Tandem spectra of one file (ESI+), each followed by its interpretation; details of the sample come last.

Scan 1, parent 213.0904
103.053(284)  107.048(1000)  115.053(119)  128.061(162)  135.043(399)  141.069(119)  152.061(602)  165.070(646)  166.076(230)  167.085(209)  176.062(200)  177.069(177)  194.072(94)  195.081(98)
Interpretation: The ion is C14H13O2+. (p = 1.00). Retention time: 528 s.
Annotated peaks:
  m/z 103.053 C8H7+
  m/z 107.048 C7H7O+
  m/z 115.053 C9H7+ (loss of C5H6O2)
  m/z 135.043 C8H7O2+ (loss of C6H6)
  m/z 141.069 C11H9+ (loss of C3H4O2)
  m/z 165.070 C13H9+ (loss of CH4O2)
  m/z 167.085 C13H11+ (loss of CH2O2)
  m/z 177.069 C14H9+ (loss of 2 H2O)
  m/z 195.081 C14H11O+ (loss of H2O)

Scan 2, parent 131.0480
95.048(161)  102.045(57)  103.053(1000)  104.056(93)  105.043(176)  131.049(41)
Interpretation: The ion is C9H7O+. (p = 0.99). Retention time: 375 s.
Annotated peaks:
  m/z 103.053 C8H7+ (loss of CO)
  m/z 131.049 C9H7O+ (precursor)

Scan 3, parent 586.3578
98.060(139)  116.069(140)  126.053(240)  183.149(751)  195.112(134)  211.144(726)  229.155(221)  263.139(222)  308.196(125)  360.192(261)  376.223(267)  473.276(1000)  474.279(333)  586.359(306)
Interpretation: C31H48N5O6+; most likely C31H47N5O6 as [M+H]+. No structure assigned. (p = 0.98). Retention time: 367 s.
Annotated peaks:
  m/z 98.060 C5H8NO+
  m/z 116.069 C5H10NO2+
  m/z 126.053 C6H8NO2+
  m/z 183.149 C10H19N2O+
  m/z 195.112 C10H15N2O2+
  m/z 360.192 C19H26N3O4+
  m/z 586.359 C31H48N5O6+ (precursor)

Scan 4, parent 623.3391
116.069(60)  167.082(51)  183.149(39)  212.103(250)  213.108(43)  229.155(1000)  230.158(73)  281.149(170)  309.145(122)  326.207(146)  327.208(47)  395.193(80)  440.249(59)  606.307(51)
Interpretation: C29H47N6O9+; most likely C29H46N6O9 as [M+H]+. No structure assigned. (p = 0.93). Retention time: 381 s.
Annotated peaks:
  m/z 116.069 C5H10NO2+
  m/z 167.082 C8H11N2O2+
  m/z 395.193 C18H27N4O6+
  m/z 606.307 C29H44N5O9+ (loss of NH3)

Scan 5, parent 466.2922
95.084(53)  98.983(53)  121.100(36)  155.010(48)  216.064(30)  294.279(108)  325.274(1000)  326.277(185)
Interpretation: Level 3: LPE 17:1 | C22H44NO7P | [M+H]+. Retention time: 627 s.
Annotated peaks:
  m/z 95.084 C7H11+
  m/z 98.983 H4O4P+
  m/z 155.010 C3H8O5P+
  m/z 294.279 C19H36NO+
  m/z 325.274 C20H37O3+

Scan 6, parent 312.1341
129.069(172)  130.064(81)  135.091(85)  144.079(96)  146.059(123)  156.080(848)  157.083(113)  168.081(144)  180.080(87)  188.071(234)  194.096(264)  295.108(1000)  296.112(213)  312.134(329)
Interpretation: The ion is C17H18N3O3+. (p = 0.99). Retention time: 370 s.
Annotated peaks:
  m/z 129.069 C10H9+
  m/z 130.064 C9H8N+
  m/z 135.091 C8H11N2+
  m/z 144.079 C10H10N+
  m/z 146.059 C9H8NO+
  m/z 156.080 C11H10N+
  m/z 168.081 C12H10N+
  m/z 180.080 C13H10N+
  m/z 188.071 C11H10NO2+
  m/z 194.096 C14H12N+
  m/z 295.108 C17H15N2O3+ (loss of NH3)
  m/z 312.134 C17H18N3O3+ (precursor)

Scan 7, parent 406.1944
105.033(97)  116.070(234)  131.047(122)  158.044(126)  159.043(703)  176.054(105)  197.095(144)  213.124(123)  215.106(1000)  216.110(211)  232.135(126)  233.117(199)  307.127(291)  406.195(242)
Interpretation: The ion is C20H28N3O6+. This ion alone may not settle the call. (p = 0.92). Retention time: 382 s.
Annotated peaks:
  m/z 105.033 C7H5O+
  m/z 116.070 C5H10NO2+
  m/z 131.047 C9H7O+
  m/z 158.044 C6H8NO4+
  m/z 159.043 C10H7O2+
  m/z 176.054 C6H10NO5+
  m/z 197.095 C14H13O+
  m/z 215.106 C14H15O2+
  m/z 233.117 C14H17O3+
  m/z 307.127 C15H19N2O5+ (loss of C5H9NO)
  m/z 406.195 C20H28N3O6+ (precursor)

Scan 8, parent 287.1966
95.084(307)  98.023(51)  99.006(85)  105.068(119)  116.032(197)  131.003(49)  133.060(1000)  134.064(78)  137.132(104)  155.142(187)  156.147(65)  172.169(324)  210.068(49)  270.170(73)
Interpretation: C14H27N2O4+ fits the precursor and fragments; [M+H]+ of C14H26N2O4. Structure not assigned. Retention time: 456 s.
Annotated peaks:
  m/z 95.084 C7H11+
  m/z 98.023 C4H4NO2+
  m/z 99.006 C4H3O3+
  m/z 105.068 C8H9+
  m/z 116.032 C4H6NO3+
  m/z 133.060 C4H9N2O3+
  m/z 137.132 C10H17+
  m/z 155.142 C10H19O+
  m/z 172.169 C10H22NO+
  m/z 270.170 C14H24NO4+ (loss of NH3)

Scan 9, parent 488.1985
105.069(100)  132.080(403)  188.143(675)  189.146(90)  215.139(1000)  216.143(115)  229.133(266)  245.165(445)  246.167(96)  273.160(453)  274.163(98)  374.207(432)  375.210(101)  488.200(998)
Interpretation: The ion is C22H31N3NaO8+. This ion alone may not settle the call. (p = 0.94). Retention time: 386 s.
Annotated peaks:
  m/z 105.069 C8H9+
  m/z 132.080 C9H10N+
  m/z 188.143 C13H18N+
  m/z 229.133 C14H17N2O+
  m/z 245.165 C15H21N2O+
  m/z 374.207 C20H28N3O4+
  m/z 488.200 C22H31N3NaO8+ (precursor)

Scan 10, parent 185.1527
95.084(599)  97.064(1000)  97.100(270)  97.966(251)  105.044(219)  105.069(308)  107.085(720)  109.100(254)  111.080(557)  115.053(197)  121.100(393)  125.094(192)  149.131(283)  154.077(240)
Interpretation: The ion is C11H21O2+. (p = 1.00). Retention time: 501 s.
Candidates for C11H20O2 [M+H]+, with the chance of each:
  CCCCCCC1(C)CCC(=O)O1 0.10
  delta-Undecalactone, CCCCCCC1CCCC(=O)O1 0.08
  other 0.82
Annotated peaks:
  m/z 95.084 C7H11+ (loss of C4H10O2)
  m/z 97.064 C6H9O+ (loss of C5H12O)
  m/z 97.100 C7H13+ (loss of C4H8O2)
  m/z 105.069 C8H9+ (loss of C3H12O2)
  m/z 107.085 C8H11+ (loss of C3H10O2)
  m/z 109.100 C8H13+ (loss of C3H8O2)
  m/z 111.080 C7H11O+ (loss of C4H10O)
  m/z 121.100 C9H13+ (loss of C2H8O2)
  m/z 125.094 C8H13O+ (loss of C3H8O)
  m/z 149.131 C11H17+ (loss of 2 H2O)

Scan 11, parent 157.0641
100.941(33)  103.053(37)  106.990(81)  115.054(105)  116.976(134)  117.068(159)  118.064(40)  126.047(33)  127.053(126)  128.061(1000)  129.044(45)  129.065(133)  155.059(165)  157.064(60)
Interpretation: The ion is C11H9O+. (p = 0.95). Retention time: 447 s.
Annotated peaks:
  m/z 115.054 C9H7+ (loss of C2H2O)
  m/z 127.053 C10H7+ (loss of CH2O)

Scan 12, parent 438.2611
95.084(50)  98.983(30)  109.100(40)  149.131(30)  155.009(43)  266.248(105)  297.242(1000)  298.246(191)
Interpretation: [M+H]+ of LPE 15:1, C20H40NO7P (rule-based lipid annotation). Retention time: 558 s.
Annotated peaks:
  m/z 95.084 C7H11+
  m/z 155.009 C3H8O5P+
  m/z 266.248 C17H32NO+
  m/z 297.242 C18H33O3+

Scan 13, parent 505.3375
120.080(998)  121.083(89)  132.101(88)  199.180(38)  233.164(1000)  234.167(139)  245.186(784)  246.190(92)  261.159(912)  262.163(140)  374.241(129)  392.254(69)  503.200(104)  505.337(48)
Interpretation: C27H45N4O5+; most likely C27H44N4O5 as [M+H]+. No structure assigned. (p = 0.97). Retention time: 431 s.
Annotated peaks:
  m/z 132.101 C6H14NO2+
  m/z 233.164 C14H21N2O+
  m/z 505.337 C27H45N4O5+ (precursor)

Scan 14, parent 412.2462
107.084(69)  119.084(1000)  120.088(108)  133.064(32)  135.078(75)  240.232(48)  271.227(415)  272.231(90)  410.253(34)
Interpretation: The ion is C18H39NO7P+. (p = 1.00). Retention time: 537 s.
Annotated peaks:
  m/z 107.084 C8H11+
  m/z 119.084 C9H11+
  m/z 135.078 C9H11O+
  m/z 240.232 C15H30NO+
  m/z 271.227 C16H31O3+

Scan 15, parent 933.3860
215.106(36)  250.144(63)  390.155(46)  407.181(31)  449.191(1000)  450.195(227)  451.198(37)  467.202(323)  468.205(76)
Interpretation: The ion is C44H61N4O18+. (p = 0.92). Retention time: 398 s.
Candidates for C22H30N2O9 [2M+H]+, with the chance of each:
  CC(=O)NC(CC(=O)O)C(O)C(O)C(=O)NC(CC(C)C)C1Cc2cccc(O)c2C(=O)O1 (in silico) 0.15
  other 0.85
Annotated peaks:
  m/z 250.144 C14H20NO3+

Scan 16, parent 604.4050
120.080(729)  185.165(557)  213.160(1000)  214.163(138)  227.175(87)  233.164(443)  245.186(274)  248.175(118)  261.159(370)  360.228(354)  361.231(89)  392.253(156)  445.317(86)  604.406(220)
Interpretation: C32H54N5O6+; most likely C32H53N5O6 as [M+H]+. No structure assigned. (p = 1.00). Retention time: 476 s.
Annotated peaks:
  m/z 185.165 C10H21N2O+
  m/z 213.160 C11H21N2O2+
  m/z 227.175 C12H23N2O2+
  m/z 233.164 C14H21N2O+
  m/z 248.175 C14H22N3O+
  m/z 360.228 C20H30N3O3+
  m/z 392.253 C21H34N3O4+
  m/z 604.406 C32H54N5O6+ (precursor)

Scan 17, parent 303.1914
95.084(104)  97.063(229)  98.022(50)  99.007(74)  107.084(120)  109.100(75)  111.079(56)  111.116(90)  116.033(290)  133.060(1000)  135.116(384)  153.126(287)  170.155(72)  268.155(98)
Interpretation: C14H27N2O5+; most likely C14H26N2O5 as [M+H]+. No structure assigned. (p = 0.99). Retention time: 389 s.
Annotated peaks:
  m/z 95.084 C7H11+
  m/z 97.063 C6H9O+
  m/z 98.022 C4H4NO2+
  m/z 99.007 C4H3O3+
  m/z 107.084 C8H11+
  m/z 109.100 C8H13+
  m/z 111.079 C7H11O+
  m/z 111.116 C8H15+
  m/z 116.033 C4H6NO3+
  m/z 133.060 C4H9N2O3+
  m/z 135.116 C10H15+
  m/z 153.126 C10H17O+
  m/z 170.155 C10H20NO+
  m/z 268.155 C14H22NO4+ (loss of H2O + NH3)

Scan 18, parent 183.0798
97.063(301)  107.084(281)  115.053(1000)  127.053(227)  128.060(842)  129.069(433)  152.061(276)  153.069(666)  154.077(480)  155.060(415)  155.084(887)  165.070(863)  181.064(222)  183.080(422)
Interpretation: The ion is C13H11O+. (p = 0.99). Retention time: 503 s.
Annotated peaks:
  m/z 115.053 C9H7+ (loss of C4H4O)
  m/z 127.053 C10H7+ (loss of C3H4O)
  m/z 129.069 C10H9+ (loss of C3H2O)
  m/z 153.069 C12H9+ (loss of CH2O)
  m/z 155.084 C12H11+ (loss of CO)
  m/z 165.070 C13H9+ (loss of H2O)
  m/z 183.080 C13H11O+ (precursor)

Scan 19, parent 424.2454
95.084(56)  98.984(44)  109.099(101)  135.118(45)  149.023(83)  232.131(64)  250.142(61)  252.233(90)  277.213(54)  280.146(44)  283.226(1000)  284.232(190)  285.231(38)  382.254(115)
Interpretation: Level 3: LPE 14:1 | C19H38NO7P | [M+H]+. The chain is known only by its carbons and double bonds. Retention time: 535 s.
Annotated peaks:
  m/z 95.084 C7H11+
  m/z 98.984 H4O4P+
  m/z 109.099 C8H13+
  m/z 149.023 C8H5O3+
  m/z 232.131 C14H18NO2+
  m/z 252.233 C16H30NO+
  m/z 277.213 C18H29O2+
  m/z 283.226 C17H31O3+

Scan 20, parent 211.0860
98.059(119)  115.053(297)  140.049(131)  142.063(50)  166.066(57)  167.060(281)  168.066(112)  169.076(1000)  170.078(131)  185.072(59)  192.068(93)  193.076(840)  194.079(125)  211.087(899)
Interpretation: Level 3: C13H10N2O | [M+H]+ | 1-acetyl beta carboline or isomer | CC(=O)c1nccc2c1[nH]c1ccccc12. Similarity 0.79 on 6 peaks. Retention time: 439 s.
Annotated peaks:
  m/z 166.066 C12H8N+ (loss of CH3NO)
  m/z 167.060 C11H7N2+ (loss of C2H4O)
  m/z 169.076 C11H9N2+ (loss of C2H2O)
  m/z 185.072 C11H9N2O+ (loss of C2H2)
  m/z 193.076 C13H9N2+ (loss of H2O)
  m/z 211.087 C13H11N2O+ (precursor)

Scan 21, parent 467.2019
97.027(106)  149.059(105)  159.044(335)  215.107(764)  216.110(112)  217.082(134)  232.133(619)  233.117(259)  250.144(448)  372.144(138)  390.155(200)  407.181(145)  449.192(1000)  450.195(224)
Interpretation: C22H31N2O9+; most likely C22H30N2O9 as [M+H]+. No structure assigned. (p = 0.99). Retention time: 394 s.
Annotated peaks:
  m/z 97.027 C5H5O2+
  m/z 149.059 C9H9O2+
  m/z 159.044 C10H7O2+
  m/z 215.107 C14H15O2+
  m/z 232.133 C14H18NO2+
  m/z 233.117 C14H17O3+
  m/z 250.144 C14H20NO3+
  m/z 372.144 C20H22NO6+ (loss of C2H9NO3)
  m/z 390.155 C20H24NO7+ (loss of C2H7NO2)
  m/z 407.181 C20H27N2O7+ (loss of C2H4O2)
  m/z 449.192 C22H29N2O8+ (loss of H2O)

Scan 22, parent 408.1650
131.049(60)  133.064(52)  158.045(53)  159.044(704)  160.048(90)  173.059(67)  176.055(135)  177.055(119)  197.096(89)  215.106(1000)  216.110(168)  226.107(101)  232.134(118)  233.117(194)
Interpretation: C20H26NO8+; most likely C20H25NO8 as [M+H]+. No structure assigned. (p = 0.98). Retention time: 384 s.
Candidates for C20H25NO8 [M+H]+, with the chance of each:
  CC(C)CC(NC(=O)C(O)C1OC(=O)CC1O)C1Cc2cccc(O)c2C(=O)O1 (in silico) 0.17
  other 0.83
Annotated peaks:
  m/z 131.049 C9H7O+
  m/z 133.064 C9H9O+
  m/z 158.045 C6H8NO4+
  m/z 159.044 C10H7O2+
  m/z 173.059 C11H9O2+
  m/z 176.055 C6H10NO5+
  m/z 177.055 C10H9O3+
  m/z 197.096 C14H13O+
  m/z 215.106 C14H15O2+
  m/z 226.107 C11H16NO4+
  m/z 232.134 C14H18NO2+
  m/z 233.117 C14H17O3+

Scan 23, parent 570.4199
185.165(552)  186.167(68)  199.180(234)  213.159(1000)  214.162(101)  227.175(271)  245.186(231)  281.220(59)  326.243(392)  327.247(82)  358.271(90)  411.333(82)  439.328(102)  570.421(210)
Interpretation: C29H56N5O6+; most likely C29H55N5O6 as [M+H]+. No structure assigned. (p = 1.00). Retention time: 468 s.
Annotated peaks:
  m/z 185.165 C10H21N2O+
  m/z 199.180 C11H23N2O+
  m/z 213.159 C11H21N2O2+
  m/z 227.175 C12H23N2O2+
  m/z 281.220 C16H29N2O2+
  m/z 326.243 C17H32N3O3+
  m/z 358.271 C18H36N3O4+
  m/z 570.421 C29H56N5O6+ (precursor)

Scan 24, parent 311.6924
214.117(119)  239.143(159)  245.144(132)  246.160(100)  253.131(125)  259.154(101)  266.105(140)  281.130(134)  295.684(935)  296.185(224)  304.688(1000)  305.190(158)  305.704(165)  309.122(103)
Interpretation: Not annotated. Retention time: 608 s.

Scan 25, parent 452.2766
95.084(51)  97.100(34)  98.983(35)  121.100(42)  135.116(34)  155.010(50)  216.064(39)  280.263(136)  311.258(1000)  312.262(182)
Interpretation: [M+H]+ of LPE 16:1, C21H42NO7P (rule-based lipid annotation). The chain is known only by its carbons and double bonds. Retention time: 591 s.
Annotated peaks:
  m/z 95.084 C7H11+
  m/z 121.100 C9H13+
  m/z 280.263 C18H34NO+
  m/z 311.258 C19H35O3+

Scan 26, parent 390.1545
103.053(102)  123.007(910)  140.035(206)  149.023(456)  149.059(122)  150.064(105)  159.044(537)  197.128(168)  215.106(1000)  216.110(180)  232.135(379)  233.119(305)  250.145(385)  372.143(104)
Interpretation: C20H24NO7+; most likely C20H23NO7 as [M+H]+. No structure assigned. (p = 0.94). Retention time: 450 s.
Candidates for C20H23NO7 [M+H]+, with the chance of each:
  AI-77-F, CC(C)CC(NC(=O)C(O)C1C=CC(=O)O1)C1Cc2cccc(O)c2C(=O)O1 0.24
  CC(C)CC(NC(=O)C=C1C=CC(=O)O1)C(O)Cc1cccc(O)c1C(=O)O (in silico) 0.03
  other 0.73
Annotated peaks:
  m/z 103.053 C8H7+
  m/z 140.035 C6H6NO3+
  m/z 149.023 C8H5O3+
  m/z 149.059 C9H9O2+
  m/z 159.044 C10H7O2+
  m/z 215.106 C14H15O2+
  m/z 372.143 C20H22NO6+ (loss of H2O)

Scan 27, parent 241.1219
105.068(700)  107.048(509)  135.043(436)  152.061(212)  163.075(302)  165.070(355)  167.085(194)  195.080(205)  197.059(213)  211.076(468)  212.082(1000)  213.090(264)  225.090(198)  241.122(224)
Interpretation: Ion formula probably C16H17O2+. May be an in-source fragment. (p = 0.67). Retention time: 492 s.
Annotated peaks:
  m/z 105.068 C8H9+
  m/z 107.048 C7H7O+
  m/z 135.043 C8H7O2+
  m/z 163.075 C10H11O2+ (loss of C6H6)
  m/z 165.070 C13H9+ (loss of C3H8O2)
  m/z 167.085 C13H11+ (loss of C3H6O2)
  m/z 195.080 C14H11O+ (loss of C2H6O)
  m/z 197.059 C13H9O2+ (loss of C3H8)
  m/z 211.076 C14H11O2+ (loss of C2H6)
  m/z 213.090 C14H13O2+ (loss of C2H4)
  m/z 225.090 C15H13O2+ (loss of CH4)
  m/z 241.122 C16H17O2+ (precursor)

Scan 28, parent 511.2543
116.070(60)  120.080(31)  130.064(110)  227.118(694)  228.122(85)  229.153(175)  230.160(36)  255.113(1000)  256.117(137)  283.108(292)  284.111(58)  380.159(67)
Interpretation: C27H35N4O6+; most likely C27H34N4O6 as [M+H]+. No structure assigned. (p = 0.94). Retention time: 405 s.
Annotated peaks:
  m/z 116.070 C5H10NO2+
  m/z 130.064 C9H8N+
  m/z 227.118 C14H15N2O+
  m/z 229.153 C11H21N2O3+
  m/z 283.108 C16H15N2O3+

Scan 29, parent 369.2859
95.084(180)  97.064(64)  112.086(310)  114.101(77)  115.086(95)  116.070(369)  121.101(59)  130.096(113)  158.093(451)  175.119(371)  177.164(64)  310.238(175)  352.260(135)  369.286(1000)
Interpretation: C19H37N4O3+; most likely C19H36N4O3 as [M+H]+. No structure assigned. (p = 0.97). Retention time: 476 s.
Annotated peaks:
  m/z 95.084 C7H11+
  m/z 97.064 C6H9O+
  m/z 112.086 C5H10N3+
  m/z 114.101 C5H12N3+
  m/z 115.086 C5H11N2O+
  m/z 116.070 C5H10NO2+
  m/z 121.101 C9H13+
  m/z 130.096 C5H12N3O+
  m/z 175.119 C6H15N4O2+
  m/z 177.164 C13H21+
  m/z 310.238 C18H32NO3+ (loss of CH5N3)
  m/z 352.260 C19H34N3O3+ (loss of NH3)
  m/z 369.286 C19H37N4O3+ (precursor)

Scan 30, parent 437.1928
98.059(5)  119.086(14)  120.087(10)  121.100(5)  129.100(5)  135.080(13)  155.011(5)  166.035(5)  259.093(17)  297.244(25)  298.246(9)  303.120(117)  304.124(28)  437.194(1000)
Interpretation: C24H30NaO6+; most likely C24H30O6 as [M+Na]+. No structure assigned. (p = 0.93). Retention time: 567 s.
Candidates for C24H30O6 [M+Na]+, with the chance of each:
  Dimethyldibenzylidene sorbitol, Cc1ccc(C2OC3COC(c4ccc(C)c(C)c4)OC3C(C(O)CO)O2)cc1C 0.22
  CCc1ccc(C2OC3COC(c4ccc(CC)cc4)OC3C(C(O)CO)O2)cc1 0.05
  Cc1ccc(C2OC3COC(c4ccc(C)cc4C)OC3C(C(O)CO)O2)c(C)c1 0.05
  Cc1ccc(C2OCC(C3OC(c4ccc(C)c(C)c4)OC3C(O)CO)O2)cc1C 0.04
  other 0.64
Annotated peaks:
  m/z 119.086 C9H11+
  m/z 135.080 C9H11O+
  m/z 437.194 C24H30NaO6+ (precursor)

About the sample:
Sample origin: Photorhabdus or Xenorhabdus
Acquired on: impact
Preparation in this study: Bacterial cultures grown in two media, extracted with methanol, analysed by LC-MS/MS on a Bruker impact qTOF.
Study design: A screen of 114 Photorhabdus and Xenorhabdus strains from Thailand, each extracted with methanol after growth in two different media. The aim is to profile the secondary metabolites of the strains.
Extract: methanol
Material: bacterial culture extract
Method: Bruker impact qTOF LC-MS/MS
Dataset: PhotoXeno Thai screen
